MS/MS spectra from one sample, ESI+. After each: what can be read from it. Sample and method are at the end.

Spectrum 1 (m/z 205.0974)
117.0569(24)
118.0657(106) C8H8N+ (loss of C3H5NO2)
132.0819(53) C9H10N+ (loss of C2H3NO2)
142.0655(27) C10H8N+ (loss of CH5NO2)
143.0730(58)
144.0812(117) C10H10N+ (loss of CH3NO2)
146.0602(365) C9H8NO+ (loss of C2H5NO)
147.0633(31)
159.0922(71) C10H11N2+ (loss of CH2O2)
170.0597(37) C11H8NO+ (loss of H2O + NH3)
188.0703(1000) C11H10NO2+ (loss of NH3)
189.0730(83)
205.0973(131) C11H13N2O2+ (precursor)
Interpretation: [M+H]+ of Tryptophan (C11H12N2O2); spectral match. c1ccc2c(CC(N)C(=O)O)c[nH]c2c1 Ambiguous: O=C(O)CNCc1c[nH]c2ccccc12 fits too. It comes off at 2.1 min.

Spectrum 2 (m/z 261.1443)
84.0445(200) C4H6NO+
84.0808(301) C5H10N+
86.0973(88) C5H12N+
102.0516(72)
115.0876(63) C5H11N2O+
129.0659(85) C5H9N2O2+
129.1068(81)
132.1013(121) C6H14NO2+
197.1278(416) C10H17N2O2+ (loss of CH2O2 + H2O)
198.1339(131)
242.1488(203)
243.1334(1000) C11H19N2O4+ (loss of H2O)
244.1390(102)
245.1452(71)
Interpretation: C11H21N2O5+; most likely C11H20N2O5 as [M+H]+. No structure assigned. Class: Carboxylic acids and derivatives. It comes off at 1.4 min.
Candidates for C11H20N2O5 [M+H]+, with the chance of each: Glu-Leu, CC(C)CC(NC(=O)C(N)CCC(=O)O)C(=O)O: 0.17; glutamylisoleucine, CCC(C)C(NC(=O)C(N)CCC(=O)O)C(=O)O: 0.14; gamma-Glutamylleucine, CC(C)CC(NC(=O)CCC(N)C(=O)O)C(=O)O: 0.05; something else: 0.64

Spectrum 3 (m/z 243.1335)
84.0452(349) C4H6NO+
86.0960(262) C5H12N+
114.0646(114)
125.0710(48) C6H9N2O+
129.1005(50)
132.1020(713) C6H14NO2+
133.0930(48)
156.0726(170)
157.0503(97) C7H9O4+ (loss of C4H10N2)
172.0492(67)
197.1290(724) C10H17N2O2+ (loss of CH2O2)
198.1282(105)
217.0788(51)
243.1333(1000) C11H19N2O4+ (precursor)
Interpretation: C11H19N2O4+; most likely C11H18N2O4 as [M+H]+. No structure assigned. It comes off at 1.9 min.
Candidates for C11H18N2O4 [M+H]+, with the chance of each: Pyroglutamylleucine, CC(C)CC(NC(=O)C1CCC(=O)N1)C(=O)O: 0.38; PyroglutamylIsoleucine, CCC(C)C(NC(=O)C1CCC(=O)N1)C(=O)O: 0.09; 2-[(5-oxopyrrolidine-2-carbonyl)amino]hexanoic acid, CCCCC(NC(=O)C1CCC(=O)N1)C(=O)O: 0.05; something else: 0.48

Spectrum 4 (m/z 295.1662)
86.0969(81) C5H12N+
119.0495(54) C8H7O+
120.0818(34)
121.0644(22) C8H9O+
130.0860(26) C6H12NO2+
136.0759(1000) C8H10NO+
137.0790(67)
188.1479(25)
244.1670(29)
249.1618(22)
276.0990(28)
278.1393(50) C15H20NO4+ (loss of NH3)
295.1663(252) C15H23N2O4+ (precursor)
Interpretation: Putatively H-Tyr-Leu-OH (C15H22N2O4, [M+H]+): CC(C)CC(NC(=O)C(N)Cc1ccc(O)cc1)C(=O)O The spectrum does not separate it from H-Tyr-Ile-OH (CCC(C)C(NC(=O)C(N)Cc1ccc(O)cc1)C(=O)O). It comes off at 2.6 min.

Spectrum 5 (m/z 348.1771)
86.0965(83) C5H12N+
102.0564(118)
126.0537(177)
129.0645(91)
132.1018(183) C6H14NO2+
144.0650(87) C6H10NO3+
171.0767(155) C7H11N2O3+
189.0870(340) C7H13N2O4+
201.1224(97) C9H17N2O3+
217.0816(1000) C8H13N2O5+
218.0864(80)
247.1289(107) C10H19N2O5+
330.1651(126) C14H24N3O6+ (loss of H2O)
348.1748(182) C14H26N3O7+ (precursor)
Interpretation: C14H26N3O7+; most likely C14H25N3O7 as [M+H]+. No structure assigned. It comes off at 2.3 min.

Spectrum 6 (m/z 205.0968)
115.0543(33) C9H7+ (loss of C2H6N2O2)
118.0650(88) C8H8N+ (loss of C3H5NO2)
132.0809(56) C9H10N+ (loss of C2H3NO2)
143.0723(33)
144.0811(76) C10H10N+ (loss of CH3NO2)
146.0603(355) C9H8NO+ (loss of C2H5NO)
147.0628(42)
159.0929(82)
170.0576(41)
188.0701(1000) C11H10NO2+ (loss of NH3)
189.0735(138)
205.0978(78) C11H13N2O2+ (precursor)
Interpretation: Neutral formula C11H12N2O2 ([M+H]+); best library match Tryptophan, SMILES NC(Cc1c[nH]c2ccccc12)C(=O)O. Could also be O=C(O)CNCc1c[nH]c2ccccc12. It comes off at 2.1 min.

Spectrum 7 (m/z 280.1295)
91.0545(84) C7H7+
104.0535(125)
116.0702(562) C5H10NO2+
120.0823(293)
136.0761(1000) C8H10NO+
166.0862(256) C9H12NO2+
175.0886(471)
200.0700(465) C12H10NO2+ (loss of CH8N2O2)
221.0911(341) C11H13N2O3+ (loss of C2H5NO)
234.1220(182)
246.0773(475)
247.0800(135)
263.1016(436) C13H15N2O4+ (loss of NH3)
280.1290(315) C13H18N3O4+ (precursor)
Interpretation: C13H18N3O4+; most likely C13H17N3O4 as [M+H]+. No structure assigned. Class: Carboxylic acids and derivatives. It comes off at 2.2 min.
Candidates for C13H17N3O4 [M+H]+, with the chance of each: asparaginyl-phenylalanine, NC(=O)CC(N)C(=O)NC(Cc1ccccc1)C(=O)O: 0.30; something else: 0.70

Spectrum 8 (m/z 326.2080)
86.0987(124)
110.0689(59)
116.0714(161) C5H10NO2+
129.1019(44) C6H13N2O+
166.0623(37)
183.1493(98) C10H19N2O+
202.0150(35)
211.1449(402) C11H19N2O2+
212.1454(57)
213.1239(1000) C10H17N2O3+
214.1236(119) C14H16NO+
277.1768(52)
307.1171(36)
326.2067(564) C16H28N3O4+ (precursor)
Interpretation: C16H28N3O4+; most likely C16H27N3O4 as [M+H]+. No structure assigned. Class: Polypeptides. It comes off at 2.2 min.
Candidates for C16H27N3O4 [M+H]+, with the chance of each: Ile-Pro-Pro, CCC(C)C(N)C(=O)N1CCCC1C(=O)N1CCCC1C(=O)O: 0.47; Leu-Pro-Pro, CC(C)CC(N)C(=O)N1CCCC1C(=O)N1CCCC1C(=O)O: 0.32; something else: 0.21

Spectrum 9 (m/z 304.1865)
86.0975(74) C5H12N+
118.0849(180)
147.0731(56)
156.0785(57)
159.1128(1000) C7H15N2O2+
160.1182(228)
173.0906(72)
187.1076(964) C8H15N2O3+
187.1455(85) C9H19N2O2+
188.0994(62)
244.1636(59)
286.1434(99)
286.1815(79)
304.1820(109)
Interpretation: C13H26N3O5+; most likely C13H25N3O5 as [M+H]+. No structure assigned. It comes off at 2.2 min.
Candidates for C13H25N3O5 [M+H]+, with the chance of each: Ser-Val-Val, CC(C)C(NC(=O)C(NC(=O)C(N)CO)C(C)C)C(=O)O: 0.42; something else: 0.58

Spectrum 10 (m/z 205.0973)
118.0653(109) C8H8N+ (loss of C3H5NO2)
130.0656(22) C9H8N+ (loss of C2H5NO2)
132.0811(47) C9H10N+ (loss of C2H3NO2)
142.0652(30) C10H8N+ (loss of CH5NO2)
143.0729(40)
144.0807(97) C10H10N+ (loss of CH3NO2)
146.0601(355) C9H8NO+ (loss of C2H5NO)
147.0638(29)
159.0916(73) C10H11N2+ (loss of CH2O2)
170.0600(49) C11H8NO+ (loss of H2O + NH3)
188.0703(1000) C11H10NO2+ (loss of NH3)
189.0735(86)
205.0972(126) C11H13N2O2+ (precursor)
Interpretation: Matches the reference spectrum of Tryptophan. Formula C11H12N2O2, ion [M+H]+, structure NC(Cc1c[nH]c2ccccc12)C(=O)O. The spectrum does not separate it from O=C(O)CNCc1c[nH]c2ccccc12. It comes off at 2.2 min.

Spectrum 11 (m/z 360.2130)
84.0451(183) C4H6NO+
86.0972(692) C5H12N+
102.0549(170) C4H8NO2+
116.0684(162)
118.0864(802) C5H12NO2+
129.0683(190)
183.1122(197) C9H15N2O2+
197.1261(317)
201.1269(198) C14H17O+
215.1393(1000) C10H19N2O3+
243.1347(388) C11H19N2O4+
341.2200(162)
342.2089(244)
360.2138(638) C16H30N3O6+ (precursor)
Interpretation: C16H30N3O6+; most likely C16H29N3O6 as [M+H]+. No structure assigned. It comes off at 2.6 min.
Candidates for C16H29N3O6 [M+H]+, with the chance of each: Glu-Leu-Val, CC(C)CC(NC(=O)C(N)CCC(=O)O)C(=O)NC(C(=O)O)C(C)C: 0.07; Glu-Ile-Val, CCC(C)C(NC(=O)C(N)CCC(=O)O)C(=O)NC(C(=O)O)C(C)C: 0.06; something else: 0.87

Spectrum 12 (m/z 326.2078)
86.0967(78) C5H12N+
116.0703(101) C5H10NO2+
126.0526(27)
177.1025(34)
183.1481(190)
211.1433(363) C11H19N2O2+
212.1501(26)
212.9735(25)
213.1235(1000) C10H17N2O3+
214.1254(60)
306.1385(28)
307.1472(51)
318.1845(27)
326.2064(336) C16H28N3O4+ (precursor)
Interpretation: C16H28N3O4+; most likely C16H27N3O4 as [M+H]+. No structure assigned. It comes off at 2.3 min.
Candidates for C16H27N3O4 [M+H]+, with the chance of each: Ile-Pro-Pro, CCC(C)C(N)C(=O)N1CCCC1C(=O)N1CCCC1C(=O)O: 0.47; Leu-Pro-Pro, CC(C)CC(N)C(=O)N1CCCC1C(=O)N1CCCC1C(=O)O: 0.32; something else: 0.21

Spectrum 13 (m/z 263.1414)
84.0468(46)
84.0804(87) C5H10N+
86.0965(1000) C5H12N+
87.0978(45)
102.0552(46)
104.0531(70) C4H10NS+
110.0733(59)
120.0800(214) C8H10N+
133.0310(60) C5H9O2S+
150.0573(290)
169.1310(52)
215.1403(67) C10H19N2O3+ (loss of CH4S)
255.1243(54)
263.1401(731) C11H23N2O3S+ (precursor)
Interpretation: [M+H]+ of C11H22N2O3S. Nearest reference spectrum H-Ile-Met-OH, OC(=O)C(CCSC)NC(=O)C(N)C(C)CC; the fit is partial, so an isomer is as likely. Alternative with the same formula: Leu-met (CSCCC(NC(=O)C(N)CC(C)C)C(=O)O). It comes off at 2.4 min.

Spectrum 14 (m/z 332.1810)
84.0456(157)
86.0971(289) C5H12N+
102.0555(226) C4H8NO2+
132.0822(148)
132.1015(443) C6H14NO2+
155.0830(136)
173.0919(721) C7H13N2O3+
183.0766(109) C8H11N2O3+
201.0878(1000) C8H13N2O4+
203.1041(110) C8H15N2O4+
215.1024(113) C9H15N2O4+
243.1353(112) C11H19N2O4+ (loss of C3H7NO2)
314.1737(113)
332.1801(219) C14H26N3O6+ (precursor)
Interpretation: C14H26N3O6+; most likely C14H25N3O6 as [M+H]+. No structure assigned. It comes off at 2.3 min.

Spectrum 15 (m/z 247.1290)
86.0971(396) C5H12N+
87.0551(192) C3H7N2O+
88.0392(368) C3H6NO2+
110.0219(113)
132.1026(650) C6H14NO2+
141.0997(445)
166.0836(395)
183.1151(139)
187.1070(398) C8H15N2O3+ (loss of C2H4O2)
200.1416(141)
201.1223(651) C9H17N2O3+ (loss of CH2O2)
212.0912(542) C10H14NO4+ (loss of H2O + NH3)
229.1187(753) C10H17N2O4+ (loss of H2O)
247.1274(1000) C10H19N2O5+ (precursor)
Interpretation: Tentative: aspartylleucine (C10H18N2O5, [M+H]+), C(C(C)C)C(NC(=O)C(N)CC(=O)O)C(=O)O, or a close isomer. It comes off at 1.6 min.

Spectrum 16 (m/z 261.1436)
84.0434(146)
84.0806(276) C5H10N+
86.0970(211) C5H12N+
102.0555(89) C4H8NO2+
129.0704(55) C10H9+
129.1011(78)
130.0825(64)
132.1022(216) C6H14NO2+
197.1285(611) C10H17N2O2+ (loss of CH2O2 + H2O)
198.1346(134)
225.1265(78)
242.1486(185)
243.1338(1000) C11H19N2O4+ (loss of H2O)
244.1339(122)
Interpretation: C11H21N2O5+; most likely C11H20N2O5 as [M+H]+. No structure assigned. It comes off at 1.5 min.
Candidates for C11H20N2O5 [M+H]+, with the chance of each: Glu-Leu, CC(C)CC(NC(=O)C(N)CCC(=O)O)C(=O)O: 0.17; glutamylisoleucine, CCC(C)C(NC(=O)C(N)CCC(=O)O)C(=O)O: 0.14; gamma-Glutamylleucine, CC(C)CC(NC(=O)CCC(N)C(=O)O)C(=O)O: 0.05; something else: 0.64

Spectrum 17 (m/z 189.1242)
84.0437(40)
86.0954(341)
87.0988(48)
118.9642(36)
132.1018(404) C6H14NO2+ (loss of C2H3NO)
141.1032(58) C7H13N2O+ (loss of CH4O2)
143.1183(1000) C7H15N2O+ (loss of CH2O2)
167.9833(66)
180.9217(68)
189.1227(385) C8H17N2O3+ (precursor)
Interpretation: C8H17N2O3+; most likely C8H16N2O3 as [M+H]+. No structure assigned. It comes off at 1.4 min.
Candidates for C8H16N2O3 [M+H]+, with the chance of each: Gly-Ile, CCC(C)C(NC(=O)CN)C(=O)O: 0.15; Gly-Leu, CC(C)CC(NC(=O)CN)C(=O)O: 0.12; something else: 0.73

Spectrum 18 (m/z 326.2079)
86.0965(139) C5H12N+
110.0707(40)
116.0708(66) C5H10NO2+
150.0605(33)
156.0808(41) C11H10N+
183.1488(175) C10H19N2O+
211.1411(421)
212.1476(60)
213.1232(1000) C10H17N2O3+
214.1226(101) C14H16NO+
227.0981(51)
317.1326(34)
324.1917(48)
326.2050(439) C16H28N3O4+ (precursor)
Interpretation: C16H28N3O4+; most likely C16H27N3O4 as [M+H]+. No structure assigned. Class: Polypeptides. It comes off at 2.2 min.
Candidates for C16H27N3O4 [M+H]+, with the chance of each: Ile-Pro-Pro, CCC(C)C(N)C(=O)N1CCCC1C(=O)N1CCCC1C(=O)O: 0.47; Leu-Pro-Pro, CC(C)CC(N)C(=O)N1CCCC1C(=O)N1CCCC1C(=O)O: 0.32; something else: 0.21

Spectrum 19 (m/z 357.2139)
84.0805(118) C5H10N+
86.0968(30) C5H12N+
129.1018(574) C6H13N2O+
188.0704(47) C11H10NO2+
195.1109(46)
215.1394(37) C10H19N2O3+
222.1225(67) C11H16N3O2+
240.1348(311) C11H18N3O3+
241.1369(56)
246.1781(32)
256.1622(38)
258.1441(89) C11H20N3O4+ (loss of C5H9NO)
339.2015(27) C16H27N4O4+ (loss of H2O)
357.2134(1000) C16H29N4O5+ (precursor)
Interpretation: The ion is C16H29N4O5+. It comes off at 2.2 min.
Candidates, with the chance of each: Glu-Lys-Val, CC(C)C(NC(=O)C(CCCCN)NC(=O)C(N)CCC(=O)O)C(=O)O as [M+H-H2O]+: 0.17; CC(C)C(NC(=O)C(CCCCN)NC(=O)C1CCC(=O)N1)C(=O)O as [M+H]+ (in silico): 0.11; something else: 0.72

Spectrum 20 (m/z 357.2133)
84.0414(32)
84.0795(89)
129.1020(763) C6H13N2O+
130.1002(29)
195.1141(29)
222.1211(39)
240.1343(346) C11H18N3O3+
241.1350(48)
254.1500(30)
256.1673(62)
258.1414(89)
315.1686(30)
339.2097(29)
357.2133(1000) C16H29N4O5+ (precursor)
Interpretation: The ion is C16H29N4O5+. It comes off at 2.1 min.
Candidates, with the chance of each: Glu-Lys-Val, CC(C)C(NC(=O)C(CCCCN)NC(=O)C(N)CCC(=O)O)C(=O)O as [M+H-H2O]+: 0.17; CC(C)C(NC(=O)C(CCCCN)NC(=O)C1CCC(=O)N1)C(=O)O as [M+H]+ (in silico): 0.11; something else: 0.72

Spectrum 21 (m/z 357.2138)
84.0445(24)
84.0812(68) C5H10N+
116.0691(24)
129.1025(596) C6H13N2O+
130.1048(46)
148.0632(33)
215.1432(22)
223.1136(41)
240.1337(246) C11H18N3O3+
241.1269(31)
246.1808(48) C11H24N3O3+
256.1698(21)
258.1455(84) C11H20N3O4+ (loss of C5H9NO)
357.2137(1000) C16H29N4O5+ (precursor)
Interpretation: The ion is C16H29N4O5+. It comes off at 2.2 min.
Candidates, with the chance of each: Glu-Lys-Val, CC(C)C(NC(=O)C(CCCCN)NC(=O)C(N)CCC(=O)O)C(=O)O as [M+H-H2O]+: 0.17; CC(C)C(NC(=O)C(CCCCN)NC(=O)C1CCC(=O)N1)C(=O)O as [M+H]+ (in silico): 0.11; something else: 0.72

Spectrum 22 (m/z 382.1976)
120.0803(189) C8H10N+
128.1086(139)
136.0759(237) C8H10NO+
155.0806(228) C7H11N2O2+
166.0852(223)
173.0919(138) C7H13N2O3+
173.1286(540) C8H17N2O2+
182.0796(454)
201.1232(1000) C9H17N2O3+
202.1258(160)
217.0839(191) C11H11N3O2+•
244.1641(372)
283.1295(512) C13H19N2O5+ (loss of C5H9NO)
382.1982(430) C18H28N3O6+ (precursor)
Interpretation: C18H28N3O6+; most likely C18H27N3O6 as [M+H]+. No structure assigned. It comes off at 2.4 min.
Candidates for C18H27N3O6 [M+H]+, with the chance of each: Val-Thr-Tyr, CC(C)C(N)C(=O)NC(C(=O)NC(Cc1ccc(O)cc1)C(=O)O)C(C)O: 0.19; something else: 0.81

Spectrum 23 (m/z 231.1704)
86.0959(66) C5H12N+
87.0995(16)
116.0722(25)
132.1029(180) C6H14NO2+ (loss of C5H9NO)
133.1052(9)
185.1649(67) C10H21N2O+ (loss of CH2O2)
213.1568(11)
231.1705(1000) C11H23N2O3+ (precursor)
Interpretation: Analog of Gly-Ile (CCC(C)C(NC(=O)CN)C(=O)O); mass difference +42.0470, +C3H6. Ion C11H23N2O3+, neutral C11H22N2O3. The link is tentative. It comes off at 2.4 min.

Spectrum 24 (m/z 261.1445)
84.0441(146) C4H6NO+
84.0804(125) C5H10N+
86.0956(108) C5H12N+
102.0545(53) C4H8NO2+
129.0631(61)
129.1031(58) C6H13N2O+
132.1008(343)
197.1285(619) C10H17N2O2+ (loss of CH2O2 + H2O)
198.1306(116)
225.1168(47)
242.1485(98)
243.1331(1000) C11H19N2O4+ (loss of H2O)
243.1711(55)
244.1355(142)
Interpretation: C11H21N2O5+; most likely C11H20N2O5 as [M+H]+. No structure assigned. Class: Carboxylic acids and derivatives. It comes off at 1.5 min.
Candidates for C11H20N2O5 [M+H]+, with the chance of each: Glu-Leu, CC(C)CC(NC(=O)C(N)CCC(=O)O)C(=O)O: 0.17; glutamylisoleucine, CCC(C)C(NC(=O)C(N)CCC(=O)O)C(=O)O: 0.14; gamma-Glutamylleucine, CC(C)CC(NC(=O)CCC(N)C(=O)O)C(=O)O: 0.05; something else: 0.64

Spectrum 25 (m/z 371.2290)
84.0442(28) C4H6NO+
84.0818(43) C5H10N+
86.0964(44) C5H12N+
129.0656(31) C5H9N2O2+
129.1026(91) C6H13N2O+
130.0862(156) C6H12NO2+
147.1108(100)
148.1143(20)
159.0744(14)
197.1283(219) C10H17N2O2+
198.1276(23) C14H16N+
215.1406(31) C10H19N2O3+
226.1280(15)
371.2287(1000) C17H31N4O5+ (precursor)
Interpretation: The ion is C17H31N4O5+. It comes off at 2.2 min.
Candidates, with the chance of each: Pyroglutamylisoleucyllysine, CCC(C)C(NC(=O)C1CCC(=O)N1)C(=O)NC(CCCCN)C(=O)O as [M+H]+: 0.20; PyroGlu-Leu-Lys, CC(C)CC(NC(=O)C1CCC(=O)N1)C(=O)NC(CCCCN)C(=O)O as [M+H]+: 0.07; glutamylisoleucyllysine, CCC(C)C(NC(=O)C(N)CCC(=O)O)C(=O)NC(CCCCN)C(=O)O as [M+H-H2O]+: 0.04; glutamylleucyllysine, CC(C)CC(NC(=O)C(N)CCC(=O)O)C(=O)NC(CCCCN)C(=O)O as [M+H-H2O]+: 0.04; something else: 0.65

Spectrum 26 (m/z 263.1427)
86.0965(1000) C5H12N+
87.1003(45)
104.0554(53)
132.0999(33)
144.0822(74)
146.0664(35)
150.0586(287) C5H12NO2S+
159.0919(135) C10H11N2+
217.1425(35)
227.1071(47)
245.0921(137)
255.1181(45)
261.1311(481)
263.1391(393)
Interpretation: C11H23N2O3S+; most likely C11H22N2O3S as [M+H]+. No structure assigned. Class: Carboxylic acids and derivatives. It comes off at 2.3 min.

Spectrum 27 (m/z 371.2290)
84.0809(70) C5H10N+
86.0976(107) C5H12N+
129.0643(100)
129.1030(55) C6H13N2O+
130.0854(178)
147.0753(45)
147.1117(146)
169.1322(29)
187.1074(43) C8H15N2O3+
197.1287(199) C10H17N2O2+
198.1313(20)
215.1367(24)
242.1086(16)
371.2283(1000) C17H31N4O5+ (precursor)
Interpretation: The ion is C17H31N4O5+. It comes off at 2.2 min.
Candidates, with the chance of each: Pyroglutamylisoleucyllysine, CCC(C)C(NC(=O)C1CCC(=O)N1)C(=O)NC(CCCCN)C(=O)O as [M+H]+: 0.20; PyroGlu-Leu-Lys, CC(C)CC(NC(=O)C1CCC(=O)N1)C(=O)NC(CCCCN)C(=O)O as [M+H]+: 0.07; glutamylisoleucyllysine, CCC(C)C(NC(=O)C(N)CCC(=O)O)C(=O)NC(CCCCN)C(=O)O as [M+H-H2O]+: 0.04; glutamylleucyllysine, CC(C)CC(NC(=O)C(N)CCC(=O)O)C(=O)NC(CCCCN)C(=O)O as [M+H-H2O]+: 0.04; something else: 0.65

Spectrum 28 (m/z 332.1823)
86.0963(382) C5H12N+
102.0544(301) C4H8NO2+
106.0491(188) C3H8NO3+
116.0729(168)
118.0877(146)
132.1014(632) C6H14NO2+
155.0821(171) C7H11N2O2+
173.0925(806) C7H13N2O3+
183.0773(158) C8H11N2O3+
201.0861(1000) C8H13N2O4+
203.1041(199) C8H15N2O4+
203.1402(158) C9H19N2O3+
261.1411(158)
314.1707(213) C14H24N3O5+ (loss of H2O)
Interpretation: C14H26N3O6+; most likely C14H25N3O6 as [M+H]+. No structure assigned. It comes off at 2.3 min.

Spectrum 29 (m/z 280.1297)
87.0554(364) C3H7N2O+
104.0540(229)
116.0704(491)
120.0809(267) C8H10N+
136.0752(989)
166.0871(253) C9H12NO2+
175.0877(549) C10H11N2O+
176.0895(208)
200.0705(1000) C12H10NO2+ (loss of CH8N2O2)
221.0900(560)
234.1242(283) C12H16N3O2+ (loss of CH2O2)
246.0762(852)
263.1016(458) C13H15N2O4+ (loss of NH3)
280.1304(431) C13H18N3O4+ (precursor)
Interpretation: [M+H]+ of C13H17N3O4. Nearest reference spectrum asparaginyl-phenylalanine, N(C(=O)C(N)CC(N)=O)C(Cc1ccccc1)C(=O)O; the fit is partial, so an isomer is as likely. It comes off at 2.1 min.

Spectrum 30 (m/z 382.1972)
120.0818(149) C8H10N+
136.0766(211) C8H10NO+
165.0533(134) C7H7N3O2+•
166.0888(168)
173.0939(125) C10H11N3+•
173.1280(470) C8H17N2O2+
182.0807(416) C9H12NO3+
201.1234(1000) C9H17N2O3+
202.1273(181)
216.0955(143)
217.0818(184) C8H13N2O5+
244.1642(187)
283.1276(473) C13H19N2O5+ (loss of C5H9NO)
382.1990(456) C18H28N3O6+ (precursor)
Interpretation: C18H28N3O6+; most likely C18H27N3O6 as [M+H]+. No structure assigned. It comes off at 2.4 min.
Candidates for C18H27N3O6 [M+H]+, with the chance of each: Val-Thr-Tyr, CC(C)C(N)C(=O)NC(C(=O)NC(Cc1ccc(O)cc1)C(=O)O)C(C)O: 0.19; something else: 0.81

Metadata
Source: Homo sapiens
Acquired on: maXis
Study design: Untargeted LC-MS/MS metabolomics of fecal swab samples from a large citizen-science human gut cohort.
Material: feces
Clinical group: unhealthy (not otherwise specified)
Extract: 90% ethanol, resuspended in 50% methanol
Dataset: AmericanGut3K dataset
